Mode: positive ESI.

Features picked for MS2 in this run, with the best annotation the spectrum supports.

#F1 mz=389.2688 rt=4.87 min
81.070   15 [C6H9+] | 95.086   19 [C7H11+] | 105.070   12 [C8H9+] | 107.086   13 [C8H11+] | 119.086   13 [C9H11+] | 121.101   12 [C9H13+] | 133.101   15 [C10H13+] | 135.117   18 [C10H15+] | 145.101   17 [C11H13+] | 147.117   18 [C11H15+] | 157.101   18 [C12H13+] | 159.117   22 [C12H15+] | 175.112   14 [C12H15O+] | 177.128   12 [C12H17O+] | 335.237   38 [C24H31O+ loss of 3 H2O] | 353.248   66 [C24H33O2+ loss of 2 H2O] | 371.259   37 [C24H35O3+ loss of H2O] | 389.269   100 [C24H37O4+ precursor]
Result: Composition C24H37O4+; not identified further. Likely class: Steroids and steroid derivatives. (p = 1.00)

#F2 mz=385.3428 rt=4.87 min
72.081   48 [C4H10N+] | 73.065   5 [C4H9O+] | 81.070   7 [C6H9+] | 95.086   8 [C7H11+] | 109.101   5 [C8H13+] | 121.101   4 [C9H13+] | 332.296   4 [C22H38NO+ loss of 2 H2O + NH3] | 350.306   76 [C22H40NO2+ loss of H2O + NH3] | 351.309   9 | 367.333   100 [C22H43N2O2+ loss of H2O] | 368.337   11 | 385.342   21 [C22H45N2O3+ precursor]
Result: Ion C22H45N2O3+, likely [M+H]+ of C22H44N2O3; structure open. (p = 0.98)

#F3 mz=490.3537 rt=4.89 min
95.086   41 [C7H11+] | 109.101   31 [C8H13+] | 119.086   39 [C9H11+] | 135.117   40 [C10H15+] | 145.101   31 [C11H13+] | 147.117   37 [C11H15+] | 149.096   100 [C10H13O+] | 159.117   36 [C12H15+] | 161.133   36 [C12H17+] | 173.133   51 [C13H17+] | 175.149   44 [C13H19+] | 185.133   35 [C14H17+] | 187.148   52 [C14H19+] | 191.143   50 [C13H19O+] | 233.154   30 [C15H21O2+] | 409.313   40 [C28H41O2+ loss of CH7NO3] | 427.322   51 [C28H43O3+ loss of CH5NO2] | 473.325   62 [C29H45O5+ loss of NH3]
Result: Composition C29H48NO5+; not identified further. (p = 0.96)

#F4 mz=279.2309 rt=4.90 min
67.055   63 [C5H7+] | 69.070   11 [C5H9+] | 81.070   100 [C6H9+] | 83.086   10 [C6H11+] | 93.070   10 [C7H9+] | 95.086   97 [C7H11+] | 97.065   9 [C6H9O+] | 109.101   48 [C8H13+] | 119.085   7 [C9H11+] | 121.101   25 [C9H13+] | 123.117   12 [C9H15+] | 135.117   11 [C10H15+] | 147.117   10 [C11H15+] | 149.096   19 [C10H13O+] | 161.133   8 [C12H17+] | 219.057   10 | 261.222   9 [C18H29O+ loss of H2O] | 279.232   24 [C18H31O2+ precursor]
Result: Composition C18H31O2+; not identified further. Likely class: Fatty Acyls. (p = 1.00)

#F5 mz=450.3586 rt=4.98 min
81.070   27 [C6H9+] | 93.070   14 [C7H9+] | 95.086   10 [C7H11+] | 119.086   9 [C9H11+] | 131.086   8 [C10H11+] | 133.101   9 [C10H13+] | 135.080   7 [C9H11O+] | 145.101   16 [C11H13+] | 159.117   12 [C12H15+] | 161.133   17 [C12H17+] | 165.090   7 | 201.165   8 | 215.181   8 | 240.039   8 | 255.209   8 | 397.311   100 [C27H41O2+ loss of 2 H2O + NH3] | 398.313   11 | 415.321   75 [C27H43O3+ loss of H2O + NH3]
Result: Ion C27H48NO4+, likely [M+NH4]+ of C27H44O4; structure open. Likely class: Steroids and steroid derivatives. (p = 0.92).
Ranked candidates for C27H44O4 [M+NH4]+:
- 42% 3beta,7alpha-Dihydroxy-5-cholestenoate, CC(CCCC(C)C1CCC2C3C(O)C=C4CC(O)CCC4(C)C3CCC12C)C(=O)O
- 3% CCC1C(O)C2C3CCC(C(C)CCC(=O)O)C3(C)CCC2C2(C)CCC(=O)CC12C
- 3% CC(CCCC(C)C1CCC2C3CC(=O)C4CC(O)CCC4(C)C3CCC12C)C(=O)O (in silico)
- 52% not listed

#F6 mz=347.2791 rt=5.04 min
67.055   35 [C5H7+] | 81.070   55 [C6H9+] | 83.086   18 [C6H11+] | 91.054   24 [C7H7+] | 93.070   20 [C7H9+] | 95.086   58 [C7H11+] | 107.086   28 [C8H11+] | 109.101   47 [C8H13+] | 113.060   100 [C6H9O2+] | 121.101   34 [C9H13+] | 123.117   31 [C9H15+] | 135.117   22 [C10H15+] | 149.133   19 [C11H17+] | 161.132   19 [C12H17+] | 243.211   17 [C18H27+] | 261.221   27 [C18H29O+ loss of CH10O4] | 277.215   23 [C18H29O2+ loss of CH10O3] | 279.232   92 [C18H31O2+ loss of CH8O3]
Result: Ion C19H39O5+, likely [M+H]+ of C19H38O5; structure open. Likely class: Fatty Acyls. (p = 0.98)

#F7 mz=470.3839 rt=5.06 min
81.070   10 [C6H9+] | 95.086   9 [C7H11+] | 107.086   9 [C8H11+] | 109.101   18 [C8H13+] | 135.117   8 [C10H15+] | 140.068   8 | 145.101   15 [C11H13+] | 147.117   10 [C11H15+] | 159.117   13 [C12H15+] | 173.133   8 [C13H17+] | 201.164   8 [C15H21+] | 227.180   10 [C17H23+] | 363.304   14 | 381.316   100 [C27H41O+ loss of H11NO4] | 382.320   12 | 399.326   57 [C27H43O2+ loss of H9NO3] | 400.328   8 | 417.336   31 [C27H45O3+ loss of 2 H2O + NH3]
Result: Ion C27H52NO5+, likely [M+NH4]+ of C27H48O5; structure open. Likely class: Steroids and steroid derivatives. (p = 0.99).
Ranked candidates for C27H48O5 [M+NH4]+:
- 14% 5beta-Bufol, CC(CCCC(C)(O)CO)C1CCC2C3C(O)CC4CC(O)CCC4(C)C3CC(O)C12C
- 8% 5b-Cholestane-3a,7a,12a,24,25-pentol, CC(CCC(O)C(C)(C)O)C1CCC2C3C(O)CC4CC(O)CCC4(C)C3CC(O)C12C
- 5% 5b-Cholestane-3a,7a,12a,23R,25-pentol, CC(CC(O)CC(C)(C)O)C1CCC2C3C(O)CC4CC(O)CCC4(C)C3CC(O)C12C
- 4% 5beta-cholestane-3alpha,7alpha,12alpha,24,26-pentol, CC(CO)C(O)CCC(C)C1CCC2C3C(O)CC4CC(O)CCC4(C)C3CC(O)C12C
- 69% not listed

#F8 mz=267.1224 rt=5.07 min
57.034   20 [C3H5O+] | 61.029   7 [C2H5O2+] | 69.034   44 [C4H5O+] | 81.070   8 [C6H9+] | 83.049   16 [C5H7O+] | 85.029   8 [C4H5O2+] | 93.070   32 [C7H9+] | 95.086   4 [C7H11+] | 105.070   14 [C8H9+] | 107.086   8 [C8H11+] | 111.045   6 [C6H7O2+] | 121.065   100 [C8H9O+] | 129.055   7 [C6H9O3+] | 137.060   52 [C8H9O2+] | 147.065   7 [C6H11O4+] | 203.143   5 | 213.127   5 | 249.148   8
Result: Composition C14H19O5+; not identified further. (p = 1.00)

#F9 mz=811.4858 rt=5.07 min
69.034   25 [C4H5O+] | 85.029   66 [C4H5O2+] | 95.086   12 [C7H11+] | 97.028   56 [C5H5O2+] | 109.029   88 [C6H5O2+] | 109.101   9 [C8H13+] | 121.102   8 [C9H13+] | 127.039   75 [C6H7O3+] | 133.101   8 [C10H13+] | 135.117   11 [C10H15+] | 145.049   58 [C6H9O4+] | 161.133   7 [C12H17+] | 187.061   25 [C8H11O5+] | 205.071   100 [C8H13O6+] | 406.069   7 | 421.346   23 [C30H45O+] | 439.357   19 [C30H47O2+] | 447.347   10 [C28H47O4+]
Result: Ion C43H71O14+, likely [M+H]+ of C43H70O14; structure open. Likely class: Prenol lipids. (p = 0.96)

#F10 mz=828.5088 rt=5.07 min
69.034   11 [C4H5O+] | 70.065   7 | 85.029   46 [C4H5O2+] | 97.029   29 [C5H5O2+] | 99.044   6 [C5H7O2+] | 109.029   85 [C6H5O2+] | 123.066   5 [C4H11O4+] | 127.039   89 [C6H7O3+] | 145.050   30 [C6H9O4+] | 169.049   9 [C8H9O4+] | 187.060   22 [C8H11O5+] | 205.071   100 [C8H13O6+] | 338.154   6 [C24H20NO+] | 413.102   5 [C25H17O6+] | 439.356   8 [C30H47O2+] | 554.750   5 | 664.142   5 | 710.382   6
Result: Ion C43H74NO14+, likely [M+NH4]+ of C43H70O14; structure open. Likely class: Prenol lipids. (p = 0.95)

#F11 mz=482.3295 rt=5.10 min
75.027   100 [C3H7S+] | 81.070   5 | 90.977   5 | 92.053   24 [C3H10NS+] | 107.086   5 [C8H11+] | 126.022   6 | 151.076   8 | 159.117   6 [C12H15+] | 174.095   11 [C8H16NOS+] | 209.133   14 [C16H17+] | 213.164   9 [C16H21+] | 227.143   8 [C16H19O+] | 227.179   8 [C17H23+] | 319.242   16 [C24H31+] | 337.252   28 [C24H33O+] | 428.299   66 [C27H42NOS+ loss of 3 H2O] | 429.301   12 | 446.309   14 [C27H44NO2S+ loss of 2 H2O]
Result: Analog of Met-CA (CSCCC(NC(=O)CCC(C)C1CCC2C3C(O)CC4CC(O)CCC4(C)C3CC(O)C12C)C(=O)O); mass difference -58.0055, -C2H2O2. (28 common, 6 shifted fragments) Ion C27H48NO4S+, neutral C27H47NO4S. The formula is firmer than the structure.

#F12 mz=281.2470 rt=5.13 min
55.055   42 [C4H7+] | 57.070   29 [C4H9+] | 67.055   28 [C5H7+] | 69.070   95 [C5H9+] | 81.070   68 [C6H9+] | 83.086   100 [C6H11+] | 95.086   59 [C7H11+] | 97.101   98 [C7H13+] | 107.086   26 [C8H11+] | 109.101   42 [C8H13+] | 111.117   39 [C8H15+] | 121.101   29 [C9H13+] | 133.101   34 [C10H13+] | 135.117   29 [C10H15+] | 149.133   27 [C11H17+] | 161.133   26 | 245.227   36 [C18H29+ loss of 2 H2O] | 263.237   30 [C18H31O+ loss of H2O]
Result: Composition C18H33O2+; not identified further. (p = 1.00)

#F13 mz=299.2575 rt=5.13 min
55.055   36 [C4H7+] | 57.070   25 [C4H9+] | 67.055   25 [C5H7+] | 69.070   89 [C5H9+] | 81.070   62 [C6H9+] | 83.086   93 [C6H11+] | 95.086   65 [C7H11+] | 97.101   100 [C7H13+] | 109.101   45 [C8H13+] | 111.117   35 [C8H15+] | 121.101   42 [C9H13+] | 123.117   25 [C9H15+] | 133.101   28 [C10H13+] | 135.117   25 [C10H15+] | 149.133   28 [C11H17+] | 161.133   24 [C12H17+] | 245.227   34 [C18H29+ loss of 3 H2O] | 263.237   30 [C18H31O+ loss of 2 H2O]
Result: Composition C18H35O3+; not identified further. (p = 1.00)

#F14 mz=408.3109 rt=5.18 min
109.101   9 [C8H13+] | 121.101   9 [C9H13+] | 133.101   11 [C10H13+] | 135.117   9 [C10H15+] | 145.101   12 [C11H13+] | 147.117   14 [C11H15+] | 161.133   14 [C12H17+] | 201.164   11 [C15H21+] | 215.180   14 [C16H23+] | 309.258   32 [C23H33+ loss of CH9NO4] | 327.268   50 | 337.253   29 [C24H33O+ loss of H9NO3] | 353.247   11 | 355.264   94 [C24H35O2+ loss of 2 H2O + NH3] | 356.267   11 | 373.274   100 [C24H37O3+ loss of H2O + NH3] | 374.277   10 | 391.285   28 [C24H39O4+ loss of NH3]
Result: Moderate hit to 12-Ketolithocholic acid, CC(CCC(=O)O)C1CCC2C3CCC4CC(O)CCC4(C)C3CC(=O)C12C; C24H38O4 as [M+NH4]+. The formula is firmer than the structure. Compound class: Steroids and steroid derivatives.

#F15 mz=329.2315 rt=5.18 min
67.055   9 [C5H7+] | 81.070   43 [C6H9+] | 93.070   9 [C7H9+] | 95.086   25 [C7H11+] | 107.086   10 [C8H11+] | 109.101   26 [C8H13+] | 119.049   38 [C8H7O+] | 119.086   17 [C9H11+] | 121.101   21 [C9H13+] | 131.086   18 [C10H11+] | 147.117   9 [C11H15+] | 153.092   9 [C9H13O2+] | 157.101   8 [C12H13+] | 159.117   8 [C12H15+] | 167.107   8 [C10H15O2+] | 255.211   27 | 275.201   42 [C18H27O2+ loss of 3 H2O] | 293.211   100 [C18H29O3+ loss of 2 H2O]
Result: Composition C18H33O5+; not identified further. Likely class: Fatty Acyls. (p = 1.00)

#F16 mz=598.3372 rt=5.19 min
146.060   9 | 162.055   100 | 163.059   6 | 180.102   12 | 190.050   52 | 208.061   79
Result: No confident match or formula.

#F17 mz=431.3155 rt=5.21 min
81.070   6 [C6H9+] | 93.070   6 [C7H9+] | 95.086   8 [C7H11+] | 97.101   5 [C7H13+] | 105.070   100 [C8H9+] | 107.086   14 [C8H11+] | 109.101   7 [C8H13+] | 121.065   24 [C8H9O+] | 133.102   5 [C10H13+] | 145.102   6 [C11H13+] | 147.117   6 [C11H15+] | 157.102   5 [C12H13+] | 159.118   8 [C12H15+] | 183.117   5 [C14H15+] | 211.148   7 [C16H19+] | 213.163   6 | 395.294   21 [C27H39O2+ loss of 2 H2O] | 413.306   35 [C27H41O3+ loss of H2O]
Result: Composition C27H43O4+; not identified further. (p = 1.00)

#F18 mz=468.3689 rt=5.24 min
95.086   7 [C7H11+] | 97.101   7 [C7H13+] | 105.070   6 [C8H9+] | 107.086   19 [C8H11+] | 109.101   7 [C8H13+] | 119.086   7 [C9H11+] | 121.101   7 [C9H13+] | 133.101   17 [C10H13+] | 145.101   13 [C11H13+] | 147.117   11 [C11H15+] | 151.112   5 | 159.117   13 [C12H15+] | 161.133   18 [C12H17+] | 289.217   6 | 303.232   20 | 397.311   56 [C27H41O2+ loss of H9NO3] | 415.321   100 [C27H43O3+ loss of 2 H2O + NH3] | 416.325   15
Result: Formula C27H46O5, ion [M+NH4]+. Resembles trihydroxycholestanoic acid (CC(CCCC(C)C1CCC2C3C(O)CC4CC(O)CCC4(C)C3CC(O)C12C)C(=O)O) but not peak for peak; possibly an isomer.

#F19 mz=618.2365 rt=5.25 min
59.050   41 [C3H7O+] | 90.977   6 | 95.905   6 | 117.091   7 [C6H13O2+] | 148.004   100 | 158.958   6 [C5H3O2S2+] | 175.134   9 [C9H19O3+] | 202.085   7 | 313.150   8 | 335.138   7 | 372.733   8 | 395.257   13 | 484.248   25 | 520.272   12 [C26H43NNaO6S+ loss of H2O4S]
Result: Ion C26H45NNaO10S2+, likely [M+Na]+ of C26H45NO10S2; structure open. Likely class: Steroids and steroid derivatives. (p = 0.95)

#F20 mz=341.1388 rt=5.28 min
147.044   4 [C9H7O2+] | 165.019   81 [C8H5O4+] | 183.029   100 [C8H7O5+] | 285.076   63 [C16H13O5+ loss of C4H8] | 341.138   30 [C20H21O5+ precursor]
Result: Level 3: C20H20O5 | [M+H]+ | 8-Prenylnaringenin or isomer | c1(C2CC(=O)c3c(O)cc(O)c(CC=C(C)C)c3O2)ccc(O)cc1 Could also be 6-Prenylnaringenin (CC(C)=CCc1c(O)cc2c(c1O)C(=O)CC(c1ccc(O)cc1)O2). Compound class: Phenylpropanoids and polyketides / Flavonoids.

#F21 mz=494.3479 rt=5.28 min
60.081   18 [C3H10N+] | 85.029   100 [C4H5O2+] | 123.044   60 [C7H7O2+] | 144.102   7 [C7H14NO2+] | 333.243   35 [C21H33O3+] | 435.276   6 [C25H39O6+ loss of C3H9N] | 494.349   65 [C28H48NO6+ precursor]
Result: Level 3: CAR 21:4;O2 | C28H47NO6 | [M+H]+.

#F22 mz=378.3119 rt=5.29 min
81.070   4 [C6H9+] | 95.060   7 [C5H7N2+] | 305.295   43 [C20H37N2+ loss of C2H3NO2] | 306.298   4 | 332.307   39 [C21H38N3+ loss of CH2O2] | 333.312   3 | 334.320   8 | 378.312   100 [C22H40N3O2+ precursor]
Result: Ion C22H40N3O2+, likely [M+H]+ of C22H39N3O2; structure open. Likely class: Carboxylic acids and derivatives. (p = 0.96).
Ranked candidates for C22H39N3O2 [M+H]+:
- 19% CCCCCCCCCCCCCCCC1NC(C(=O)O)Cc2[nH]cnc21 (in silico)
- 81% not listed

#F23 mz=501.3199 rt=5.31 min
95.086   29 [C7H11+] | 109.101   34 [C8H13+] | 119.086   28 [C9H11+] | 135.117   26 [C10H15+] | 145.102   27 [C11H13+] | 149.096   100 [C10H13O+] | 159.117   35 [C12H15+] | 161.133   27 [C12H17+] | 173.132   31 [C13H17+] | 175.148   60 [C13H19+] | 185.133   44 [C14H17+] | 187.149   35 [C14H19+] | 199.149   31 [C15H19+] | 233.154   27 [C15H21O2+] | 437.305   32 [C29H41O3+ loss of CH2O2 + H2O] | 455.316   42 [C29H43O4+ loss of CH2O2] | 483.309   28 [C30H43O5+ loss of H2O] | 501.319   42 [C30H45O6+ precursor]
Result: Ion C30H45O6+, likely [M+H]+ of C30H44O6; structure open. Likely class: Prenol lipids. (p = 0.97).
Ranked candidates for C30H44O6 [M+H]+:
- 8% Diospyric acid a, C=C1CCC2(C(=O)O)CCC3(C)C(=CCC4C5(C)CCC(O)C(C)(C(=O)O)C5CCC43C)C2C1(C)O
- 4% CC1=C(C)C2C3=CCC4C5(C)CC(O)C(O)C(C)(C(=O)O)C5CCC4(C)C3(C)CCC2C(C(=O)O)C1
- 4% CC1CC(=O)C2(C)CCC3(C)C(=C(O)C(=O)C4C5(C)CCC(O)C(C)(C(=O)O)C5CCC43C)C2C1C
- 3% CC1(C)C=C2C3=CCC4C5(C)CC(O)C(O)C(C)(C(=O)O)C5CCC4(C)C3(C)CCC2(C(=O)O)CC1
- 81% not listed

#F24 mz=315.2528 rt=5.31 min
67.055   46 [C5H7+] | 69.070   21 [C5H9+] | 81.070   86 [C6H9+] | 93.070   23 [C7H9+] | 95.086   90 [C7H11+] | 107.086   19 [C8H11+] | 109.101   60 [C8H13+] | 121.101   35 [C9H13+] | 123.117   34 [C9H15+] | 133.101   15 [C10H13+] | 135.117   23 [C10H15+] | 147.117   16 [C11H15+] | 149.133   16 [C11H17+] | 161.133   18 [C12H17+] | 243.211   15 [C18H27+ loss of H8O4] | 261.221   42 [C18H29O+ loss of 3 H2O] | 279.232   100 [C18H31O2+ loss of 2 H2O] | 297.242   16 [C18H33O3+ loss of H2O]
Result: Ion C18H35O4+, likely [M+H]+ of C18H34O4; structure open. (p = 0.81).
Ranked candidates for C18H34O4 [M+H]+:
- 10% 18-hydroxy-(9,10)-epoxy-octadecanoate, O=C(O)CCCCCCCC1OC1CCCCCCCCO
- 90% not listed

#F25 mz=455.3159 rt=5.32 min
95.086   100 [C7H11+] | 107.086   52 [C8H11+] | 119.086   63 [C9H11+] | 121.101   76 [C9H13+] | 133.101   50 [C10H13+] | 140.068   55 | 145.102   60 [C11H13+] | 147.117   47 [C11H15+] | 159.117   70 [C12H15+] | 161.133   43 [C12H17+] | 163.148   51 [C12H19+] | 171.117   58 [C13H15+] | 173.133   58 [C13H17+] | 175.148   62 [C13H19+] | 185.133   52 [C14H17+] | 187.148   68 [C14H19+] | 189.164   50 [C14H21+] | 201.164   48 [C15H21+]
Result: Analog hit: Asiatic Acid | CC1CCC2(C(=O)O)CCC3(C)C(=CCC4C5(C)CC(O)C(O)C(C)(CO)C5CCC43C)C2C1C | [M+H-H2O]+ | delta -16.0313 | -CH4. 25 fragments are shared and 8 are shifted. Ion formula C29H43O4+. The scaffold is a hypothesis. Co-elutes with F23, which gives this ion as a fragment: possibly formed in the source.

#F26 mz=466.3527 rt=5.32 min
81.070   9 [C6H9+] | 95.086   15 [C7H11+] | 107.086   8 [C8H11+] | 109.102   8 [C8H13+] | 145.102   9 [C11H13+] | 147.117   10 [C11H15+] | 159.117   11 [C12H15+] | 161.132   8 [C12H17+] | 199.148   9 [C15H19+] | 255.211   8 [C19H27+] | 271.205   12 | 299.237   10 | 395.295   45 [C27H39O2+ loss of H9NO3] | 396.300   8 | 403.296   12 | 413.306   100 [C27H41O3+ loss of 2 H2O + NH3] | 414.310   16 | 431.316   49 [C27H43O4+ loss of H2O + NH3]
Result: Ion C27H48NO5+, likely [M+NH4]+ of C27H44O5; structure open. (p = 0.98).
Ranked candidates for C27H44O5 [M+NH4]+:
- 10% CC(=CCCC(C)C1CCC2C3C(O)CC4CC(O)CCC4(C)C3CC(O)C12C)C(=O)O
- 7% CC(CCC(O)C(C)C(=O)O)C1CCC2C3C(O)C=C4CC(O)CCC4(C)C3CCC12C
- 83% not listed

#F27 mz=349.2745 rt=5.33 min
69.070   3 [C5H9+] | 81.070   6 [C6H9+] | 93.070   3 [C7H9+] | 95.085   8 [C7H11+] | 97.065   3 [C6H9O+] | 107.085   3 [C8H11+] | 109.101   6 [C8H13+] | 113.060   19 [C6H9O2+] | 119.085   3 [C9H11+] | 121.101   3 [C9H13+] | 123.081   30 [C8H11O+] | 133.101   3 [C10H13+] | 137.096   3 [C9H13O+] | 147.117   3 [C11H15+] | 179.143   38 [C12H19O+] | 293.211   18 [C18H29O3+ loss of C4H8] | 331.262   5 [C22H35O2+ loss of H2O] | 349.274   100 [C22H37O3+ precursor]
Result: Composition C22H37O3+; not identified further. (p = 0.99)

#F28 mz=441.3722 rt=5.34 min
95.086   89 [C7H11+] | 107.086   68 [C8H11+] | 109.101   70 [C8H13+] | 119.086   60 [C9H11+] | 121.101   68 [C9H13+] | 123.117   45 [C9H15+] | 133.101   81 [C10H13+] | 135.117   75 [C10H15+] | 147.117   79 [C11H15+] | 159.117   41 [C12H15+] | 161.133   77 [C12H17+] | 163.149   53 [C12H19+] | 173.133   51 [C13H17+] | 175.149   51 [C13H19+] | 189.164   60 [C14H21+] | 191.180   45 [C14H23+] | 203.180   100 [C15H23+] | 233.190   71 [C16H25O+]
Result: Composition C30H49O2+; not identified further. Likely class: Prenol lipids. (p = 1.00)

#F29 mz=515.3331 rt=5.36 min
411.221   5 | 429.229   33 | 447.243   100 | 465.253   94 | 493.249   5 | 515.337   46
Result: No annotation.
